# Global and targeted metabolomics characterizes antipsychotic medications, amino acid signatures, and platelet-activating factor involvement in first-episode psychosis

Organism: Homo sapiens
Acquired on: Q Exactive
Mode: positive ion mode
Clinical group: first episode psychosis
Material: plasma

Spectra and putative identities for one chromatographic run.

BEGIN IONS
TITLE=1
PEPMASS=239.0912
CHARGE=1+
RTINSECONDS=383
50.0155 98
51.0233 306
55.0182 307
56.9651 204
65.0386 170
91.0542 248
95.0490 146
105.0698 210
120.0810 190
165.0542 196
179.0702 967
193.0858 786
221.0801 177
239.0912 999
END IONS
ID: C12H15O5+ fits the precursor and fragments; [M+H]+ of C12H14O5. Structure not assigned.
Assigned peaks: 239.0912 = precursor | 221.0801 = C12H13O4+ (loss of H2O) | 193.0858 = C11H13O3+ (loss of CH2O2) | 179.0702 = C10H11O3+ (loss of C2H4O2) | 165.0542 = C9H9O3+ (loss of C3H6O2) | 105.0698 = C8H9+ (loss of C4H6O5) | 95.0490 = C6H7O+ (loss of C6H8O4) | 91.0542 = C7H7+ (loss of C5H8O5) | 65.0386 = C5H5+ (loss of C7H10O5) | 55.0182 = C3H3O+ (loss of C9H12O4) | 51.0233 = C4H3+ (loss of C8H12O5) | 50.0155 = C4H2+•

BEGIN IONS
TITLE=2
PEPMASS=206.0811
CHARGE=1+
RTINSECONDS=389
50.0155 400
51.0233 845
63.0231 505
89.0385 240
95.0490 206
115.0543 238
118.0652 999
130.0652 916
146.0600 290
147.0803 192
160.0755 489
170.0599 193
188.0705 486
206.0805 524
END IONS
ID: C11H11NO3, [M+H]+: Indolelactic acid or an isomer (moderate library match). O=C(O)C(O)Cc1c[nH]c2ccccc12. Class: Organoheterocyclic compounds > Indoles and derivatives.
Assigned peaks: 206.0805 = precursor | 188.0705 = C11H10NO2+ (loss of H2O) | 170.0599 = C11H8NO+ (loss of 2 H2O) | 160.0755 = C10H10NO+ (loss of CH2O2) | 146.0600 = C9H8NO+ (loss of C2H4O2) | 130.0652 = C9H8N+ (loss of C2H4O3) | 118.0652 = C8H8N+ (loss of C3H4O3) | 115.0543 = C9H7+ (loss of C2H5NO3)

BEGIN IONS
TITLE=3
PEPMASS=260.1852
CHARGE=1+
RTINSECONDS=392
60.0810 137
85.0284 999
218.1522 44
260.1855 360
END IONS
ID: Ion formula C13H26NO4+; adduct and structure open. Class: Fatty Acyls.
Assigned peaks: 260.1855 = precursor | 85.0284 = C4H5O2+ (loss of C9H21NO2) | 60.0810 = C3H10N+

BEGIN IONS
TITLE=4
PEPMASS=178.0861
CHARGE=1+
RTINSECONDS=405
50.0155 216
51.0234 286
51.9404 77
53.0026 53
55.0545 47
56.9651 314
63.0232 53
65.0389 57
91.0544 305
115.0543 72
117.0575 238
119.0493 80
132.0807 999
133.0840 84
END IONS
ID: Likely formula C10H11NO2 ([M+H]+, ion C10H12NO2+).
Assigned peaks: 132.0807 = C9H10N+ (loss of CH2O2) | 119.0493 = C8H7O+ (loss of C2H5NO) | 117.0575 = C8H7N+• | 115.0543 = C9H7+ (loss of CH5NO2) | 91.0544 = C7H7+ (loss of C3H5NO2) | 65.0389 = C5H5+ (loss of C5H7NO2) | 63.0232 = C5H3+ (loss of C5H9NO2) | 55.0545 = C4H7+ (loss of C6H5NO2) | 53.0026 = C3HO+ (loss of C7H11NO) | 51.0234 = C4H3+ (loss of C6H9NO2) | 50.0155 = C4H2+•

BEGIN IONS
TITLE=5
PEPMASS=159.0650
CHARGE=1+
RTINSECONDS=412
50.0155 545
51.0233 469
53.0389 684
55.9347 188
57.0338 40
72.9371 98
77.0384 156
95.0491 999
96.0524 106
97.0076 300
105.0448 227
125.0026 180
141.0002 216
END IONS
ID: Ion formula C7H11O4+; adduct and structure open. Possibly formed in the source.
Assigned peaks: 95.0491 = C6H7O+ (loss of CH2O2 + H2O) | 77.0384 = C6H5+ (loss of CH6O4) | 57.0338 = C3H5O+ (loss of C4H6O3) | 53.0389 = C4H5+ (loss of C3H6O4) | 51.0233 = C4H3+ (loss of C3H8O4) | 50.0155 = C4H2+•

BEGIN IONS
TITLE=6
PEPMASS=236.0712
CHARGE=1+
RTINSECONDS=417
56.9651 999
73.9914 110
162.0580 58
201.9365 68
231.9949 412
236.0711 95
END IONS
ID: Unknown.

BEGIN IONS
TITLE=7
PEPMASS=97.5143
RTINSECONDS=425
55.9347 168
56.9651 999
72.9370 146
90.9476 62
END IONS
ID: Unknown.

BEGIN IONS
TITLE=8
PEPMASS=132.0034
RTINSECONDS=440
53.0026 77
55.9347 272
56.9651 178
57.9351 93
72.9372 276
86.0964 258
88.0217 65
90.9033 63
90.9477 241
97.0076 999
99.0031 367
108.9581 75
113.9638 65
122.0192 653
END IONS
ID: No confident match or formula.

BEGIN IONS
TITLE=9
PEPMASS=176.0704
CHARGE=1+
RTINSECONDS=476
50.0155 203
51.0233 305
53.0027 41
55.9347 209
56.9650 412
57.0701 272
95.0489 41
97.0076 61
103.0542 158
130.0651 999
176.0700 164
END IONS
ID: Likely formula C10H9NO2 ([M+H]+, ion C10H10NO2+).
Assigned peaks: 176.0700 = precursor | 130.0651 = C9H8N+ (loss of CH2O2) | 103.0542 = C8H7+ (loss of C2H3NO2) | 95.0489 = C6H7O+ (loss of C4H3NO) | 53.0027 = C3HO+ (loss of C7H9NO) | 51.0233 = C4H3+ (loss of C6H7NO2) | 50.0155 = C4H2+•
Chance of each structure for C10H9NO2 [M+H]+: Indole-3-acetic acid, O=C(O)Cc1c[nH]c2ccccc12, p=0.39 | other, p=0.61

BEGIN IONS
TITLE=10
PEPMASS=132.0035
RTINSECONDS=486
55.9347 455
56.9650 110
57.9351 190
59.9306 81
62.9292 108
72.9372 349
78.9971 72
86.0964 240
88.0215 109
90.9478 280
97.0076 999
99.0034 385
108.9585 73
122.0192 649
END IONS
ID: No confident match or formula.

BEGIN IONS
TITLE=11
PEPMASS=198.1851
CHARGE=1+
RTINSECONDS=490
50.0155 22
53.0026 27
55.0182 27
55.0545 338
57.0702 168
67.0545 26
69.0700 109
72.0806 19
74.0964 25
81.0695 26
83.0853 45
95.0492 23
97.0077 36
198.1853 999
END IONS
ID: Ion formula C12H24NO+; adduct and structure open.
Assigned peaks: 198.1853 = precursor | 95.0492 = C6H7O+ (loss of C6H17N) | 83.0853 = C6H11+ (loss of C6H13NO) | 81.0695 = C6H9+ (loss of C6H15NO) | 74.0964 = C4H12N+ (loss of C8H12O) | 72.0806 = C4H10N+ (loss of C8H14O) | 69.0700 = C5H9+ (loss of C7H15NO) | 67.0545 = C5H7+ (loss of C7H17NO) | 57.0702 = C4H9+ (loss of C8H15NO) | 55.0545 = C4H7+ (loss of C8H17NO) | 55.0182 = C3H3O+ (loss of C9H21N) | 53.0026 = C3HO+ (loss of C9H23N)

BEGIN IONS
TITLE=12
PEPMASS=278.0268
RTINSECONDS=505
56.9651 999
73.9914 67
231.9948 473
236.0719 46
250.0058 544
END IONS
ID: Unassigned.

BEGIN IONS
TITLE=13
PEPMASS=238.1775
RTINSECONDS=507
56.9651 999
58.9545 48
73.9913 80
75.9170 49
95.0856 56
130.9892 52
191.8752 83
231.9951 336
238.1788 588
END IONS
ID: No annotation.

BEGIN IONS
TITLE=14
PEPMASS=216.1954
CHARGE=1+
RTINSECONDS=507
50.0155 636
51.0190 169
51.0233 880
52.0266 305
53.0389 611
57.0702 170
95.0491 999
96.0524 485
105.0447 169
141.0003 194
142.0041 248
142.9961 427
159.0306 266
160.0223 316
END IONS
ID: Ion formula C12H26NO2+; adduct and structure open. This ion alone may not settle the call.
Assigned peaks: 95.0491 = C6H7O+ (loss of C6H19NO) | 57.0702 = C4H9+ (loss of C8H17NO2) | 53.0389 = C4H5+ (loss of C8H21NO2) | 51.0233 = C4H3+ (loss of C8H23NO2) | 50.0155 = C4H2+•

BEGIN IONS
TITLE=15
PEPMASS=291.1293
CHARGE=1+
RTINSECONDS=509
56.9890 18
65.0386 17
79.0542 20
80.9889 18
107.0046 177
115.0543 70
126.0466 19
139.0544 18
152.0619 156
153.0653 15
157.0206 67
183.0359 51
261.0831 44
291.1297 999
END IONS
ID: Tentative: Ethyltriphenylphosphonium (C20H20P, [M]+), CC[P+](c1ccccc1)(c1ccccc1)c1ccccc1, or a close isomer.
Assigned peaks: 291.1297 = precursor | 183.0359 = C12H8P+ (loss of C8H12) | 157.0206 = C10H6P+ (loss of C10H14) | 107.0046 = C6H4P+ (loss of C14H16) | 80.9889 = C4H2P+

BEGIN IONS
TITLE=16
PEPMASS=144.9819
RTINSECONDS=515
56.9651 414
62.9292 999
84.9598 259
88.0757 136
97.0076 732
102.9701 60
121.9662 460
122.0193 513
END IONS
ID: Unknown.

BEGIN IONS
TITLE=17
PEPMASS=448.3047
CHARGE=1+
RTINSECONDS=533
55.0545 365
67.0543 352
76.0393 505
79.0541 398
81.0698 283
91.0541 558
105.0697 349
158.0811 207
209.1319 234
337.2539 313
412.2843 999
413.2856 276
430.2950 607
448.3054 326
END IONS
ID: Ion formula C26H42NO5+; adduct and structure open. Class: Steroids and steroid derivatives.
Assigned peaks: 448.3054 = precursor | 430.2950 = C26H40NO4+ (loss of H2O) | 412.2843 = C26H38NO3+ (loss of 2 H2O) | 337.2539 = C24H33O+ (loss of C2H9NO4) | 209.1319 = C16H17+ | 158.0811 = C7H12NO3+ | 105.0697 = C8H9+ | 91.0541 = C7H7+ | 81.0698 = C6H9+ | 79.0541 = C6H7+ | 76.0393 = C2H6NO2+ | 67.0543 = C5H7+ | 55.0545 = C4H7+

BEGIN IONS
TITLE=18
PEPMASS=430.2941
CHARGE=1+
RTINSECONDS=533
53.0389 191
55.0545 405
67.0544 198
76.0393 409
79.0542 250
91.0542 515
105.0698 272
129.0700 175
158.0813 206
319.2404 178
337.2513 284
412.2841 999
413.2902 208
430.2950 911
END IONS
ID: Ion formula C26H40NO4+; adduct and structure open. Class: Steroids and steroid derivatives.
Assigned peaks: 430.2950 = precursor | 412.2841 = C26H38NO3+ (loss of H2O) | 337.2513 = C24H33O+ (loss of C2H7NO3) | 319.2404 = C24H31+ (loss of C2H9NO4) | 158.0813 = C7H12NO3+ | 129.0700 = C10H9+ | 105.0698 = C8H9+ | 91.0542 = C7H7+ | 79.0542 = C6H7+ | 76.0393 = C2H6NO2+ | 67.0544 = C5H7+ | 55.0545 = C4H7+ | 53.0389 = C4H5+

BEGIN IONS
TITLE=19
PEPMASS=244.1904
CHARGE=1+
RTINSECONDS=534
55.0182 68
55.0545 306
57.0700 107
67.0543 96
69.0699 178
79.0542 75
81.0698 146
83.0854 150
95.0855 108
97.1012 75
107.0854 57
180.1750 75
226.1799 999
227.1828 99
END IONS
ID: Likely formula C13H25NO3 ([M+H]+, ion C13H26NO3+). Class: Fatty Acyls.
Assigned peaks: 226.1799 = C13H24NO2+ (loss of H2O) | 180.1750 = C12H22N+ (loss of CH2O2 + H2O) | 107.0854 = C8H11+ (loss of C5H15NO3) | 97.1012 = C7H13+ (loss of C6H13NO3) | 95.0855 = C7H11+ (loss of C6H15NO3) | 83.0854 = C6H11+ (loss of C7H15NO3) | 81.0698 = C6H9+ (loss of C7H17NO3) | 79.0542 = C6H7+ (loss of C7H19NO3) | 69.0699 = C5H9+ (loss of C8H17NO3) | 67.0543 = C5H7+ (loss of C8H19NO3) | 57.0700 = C4H9+ (loss of C9H17NO3) | 55.0545 = C4H7+ (loss of C9H19NO3) | 55.0182 = C3H3O+ (loss of C10H23NO2)

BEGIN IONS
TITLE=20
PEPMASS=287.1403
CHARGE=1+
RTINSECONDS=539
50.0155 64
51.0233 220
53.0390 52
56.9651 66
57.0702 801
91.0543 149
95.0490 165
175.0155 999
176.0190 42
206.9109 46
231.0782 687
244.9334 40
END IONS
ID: Likely formula C14H23O4P ([M+H]+, ion C14H24O4P+).
Assigned peaks: 231.0782 = C10H16O4P+ (loss of C4H8) | 175.0155 = C6H8O4P+ (loss of C8H16) | 95.0490 = C6H7O+ (loss of C8H17O3P) | 91.0543 = C7H7+ (loss of C7H17O4P) | 57.0702 = C4H9+ | 53.0390 = C4H5+ | 51.0233 = C4H3+
Chance of each structure for C14H23O4P [M+H]+: (2,4-ditert-butylphenyl) dihydrogen phosphate, CC(C)(C)c1ccc(OP(=O)(O)O)c(C(C)(C)C)c1, p=0.33 | (3,5-ditert-butylphenyl) dihydrogen phosphate, CC(C)(C)c1cc(OP(=O)(O)O)cc(C(C)(C)C)c1, p=0.05 | other, p=0.62

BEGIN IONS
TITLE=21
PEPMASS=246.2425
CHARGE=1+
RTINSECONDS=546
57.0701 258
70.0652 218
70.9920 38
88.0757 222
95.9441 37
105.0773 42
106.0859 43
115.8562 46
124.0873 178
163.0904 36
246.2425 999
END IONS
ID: Ion formula C14H32NO2+; adduct and structure open.
Assigned peaks: 246.2425 = precursor | 57.0701 = C4H9+ (loss of C10H23NO2)

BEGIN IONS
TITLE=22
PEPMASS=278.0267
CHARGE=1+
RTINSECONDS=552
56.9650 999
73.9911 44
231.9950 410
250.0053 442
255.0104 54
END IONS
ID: Unassigned.

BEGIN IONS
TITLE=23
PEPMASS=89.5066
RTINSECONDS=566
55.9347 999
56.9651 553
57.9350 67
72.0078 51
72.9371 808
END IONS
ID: No annotation.

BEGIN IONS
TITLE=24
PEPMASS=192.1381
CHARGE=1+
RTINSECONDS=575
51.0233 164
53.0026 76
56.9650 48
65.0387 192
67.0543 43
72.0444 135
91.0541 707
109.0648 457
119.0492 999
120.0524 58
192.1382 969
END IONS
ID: [M+H]+, C12H17NO, c1(C(=O)N(CC)CC)cccc(C)c1, DEET [level 2]. Belongs to Benzenoids > Benzene and substituted derivatives.
Assigned peaks: 192.1382 = precursor | 119.0492 = C8H7O+ (loss of C4H11N) | 109.0648 = C7H9O+ (loss of C5H9N) | 91.0541 = C7H7+ (loss of C5H11NO) | 72.0444 = C3H6NO+ (loss of C9H12) | 65.0387 = C5H5+ (loss of C7H13NO)

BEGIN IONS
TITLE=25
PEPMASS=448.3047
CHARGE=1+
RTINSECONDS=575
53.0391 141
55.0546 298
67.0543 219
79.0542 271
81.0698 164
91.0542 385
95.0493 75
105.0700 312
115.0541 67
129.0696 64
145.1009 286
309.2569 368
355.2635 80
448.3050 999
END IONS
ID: Ion formula C26H42NO5+; adduct and structure open.
Assigned peaks: 448.3050 = precursor | 355.2635 = C24H35O2+ (loss of C2H7NO3) | 309.2569 = C23H33+ (loss of C3H9NO5) | 145.1009 = C11H13+ | 129.0696 = C10H9+ | 115.0541 = C9H7+ | 105.0700 = C8H9+ | 95.0493 = C6H7O+ | 91.0542 = C7H7+ | 81.0698 = C6H9+ | 79.0542 = C6H7+ | 67.0543 = C5H7+ | 55.0546 = C4H7+ | 53.0391 = C4H5+

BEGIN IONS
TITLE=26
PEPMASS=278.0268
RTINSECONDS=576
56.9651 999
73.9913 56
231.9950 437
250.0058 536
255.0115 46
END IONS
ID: Unassigned.

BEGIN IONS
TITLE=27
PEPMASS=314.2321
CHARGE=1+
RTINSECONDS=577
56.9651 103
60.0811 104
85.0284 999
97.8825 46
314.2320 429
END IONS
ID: Ion formula C17H32NO4+; adduct and structure open. Class: Fatty Acyls.
Assigned peaks: 314.2320 = precursor | 85.0284 = C4H5O2+ | 60.0811 = C3H10N+

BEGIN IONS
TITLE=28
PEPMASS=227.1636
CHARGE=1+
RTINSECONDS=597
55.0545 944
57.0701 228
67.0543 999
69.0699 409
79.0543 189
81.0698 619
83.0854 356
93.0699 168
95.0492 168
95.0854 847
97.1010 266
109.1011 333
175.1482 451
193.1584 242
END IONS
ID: Ion formula C13H23O3+; adduct and structure open.
Assigned peaks: 109.1011 = C8H13+ (loss of C5H10O3) | 97.1010 = C7H13+ (loss of C6H10O3) | 95.0854 = C7H11+ (loss of C6H12O3) | 95.0492 = C6H7O+ (loss of C7H16O2) | 93.0699 = C7H9+ (loss of C6H14O3) | 83.0854 = C6H11+ (loss of C7H12O3) | 81.0698 = C6H9+ (loss of C7H14O3) | 79.0543 = C6H7+ (loss of C7H16O3) | 69.0699 = C5H9+ (loss of C8H14O3) | 67.0543 = C5H7+ (loss of C8H16O3) | 57.0701 = C4H9+ (loss of C9H14O3) | 55.0545 = C4H7+ (loss of C9H16O3)

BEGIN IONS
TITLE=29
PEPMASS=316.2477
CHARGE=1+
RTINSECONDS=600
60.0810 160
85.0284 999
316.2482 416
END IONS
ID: Lipid: CAR 10:0 (C17H33NO4, [M+H]+).
Assigned peaks: 316.2482 = precursor | 85.0284 = C4H5O2+ | 60.0810 = C3H10N+

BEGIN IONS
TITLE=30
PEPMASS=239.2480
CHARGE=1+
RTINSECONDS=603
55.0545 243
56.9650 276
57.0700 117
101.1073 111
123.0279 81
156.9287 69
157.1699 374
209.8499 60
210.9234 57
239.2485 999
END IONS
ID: Ion formula C15H31N2+; adduct and structure open.
Assigned peaks: 239.2485 = precursor | 157.1699 = C9H21N2+ (loss of C6H10) | 101.1073 = C5H13N2+ (loss of C10H18) | 57.0700 = C4H9+ (loss of C11H22N2) | 55.0545 = C4H7+ (loss of C11H24N2)

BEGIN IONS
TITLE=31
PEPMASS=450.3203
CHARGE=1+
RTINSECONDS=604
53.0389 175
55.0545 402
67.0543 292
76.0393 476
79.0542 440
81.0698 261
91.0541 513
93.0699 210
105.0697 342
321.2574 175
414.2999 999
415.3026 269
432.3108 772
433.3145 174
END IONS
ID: Level 3: C26H43NO5 | [M+H]+ | Glycoursodeoxycholic acid or isomer | CC(CCC(=O)NCC(=O)O)C1CCC2C3C(O)CC4CC(O)CCC4(C)C3CCC12C The spectrum does not separate it from glycodeoxycholic acid (CC(CCC(=O)NCC(=O)O)C1CCC2C3CCC4CC(O)CCC4(C)C3CC(O)C12C). Class: Lipids and lipid-like molecules > Steroids and steroid derivatives.
Assigned peaks: 432.3108 = C26H42NO4+ (loss of H2O) | 414.2999 = C26H40NO3+ (loss of 2 H2O) | 321.2574 = C24H33+ (loss of C2H11NO5) | 105.0697 = C8H9+ | 93.0699 = C7H9+ | 91.0541 = C7H7+ | 81.0698 = C6H9+ | 79.0542 = C6H7+ | 76.0393 = C2H6NO2+ | 67.0543 = C5H7+ | 55.0545 = C4H7+

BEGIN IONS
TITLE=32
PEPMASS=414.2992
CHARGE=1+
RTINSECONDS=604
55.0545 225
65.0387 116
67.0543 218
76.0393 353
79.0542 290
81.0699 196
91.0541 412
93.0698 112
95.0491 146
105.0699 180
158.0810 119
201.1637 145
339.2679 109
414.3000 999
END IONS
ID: Ion formula C26H40NO3+; adduct and structure open. Class: Steroids and steroid derivatives.
Assigned peaks: 414.3000 = precursor | 339.2679 = C24H35O+ (loss of C2H5NO2) | 201.1637 = C15H21+ | 158.0810 = C7H12NO3+ | 105.0699 = C8H9+ | 95.0491 = C6H7O+ | 93.0698 = C7H9+ | 91.0541 = C7H7+ | 81.0699 = C6H9+ | 79.0542 = C6H7+ | 76.0393 = C2H6NO2+ | 67.0543 = C5H7+ | 65.0387 = C5H5+ | 55.0545 = C4H7+

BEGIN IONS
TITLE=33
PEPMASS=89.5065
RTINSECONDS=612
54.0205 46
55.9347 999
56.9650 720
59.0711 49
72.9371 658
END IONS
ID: Unassigned.
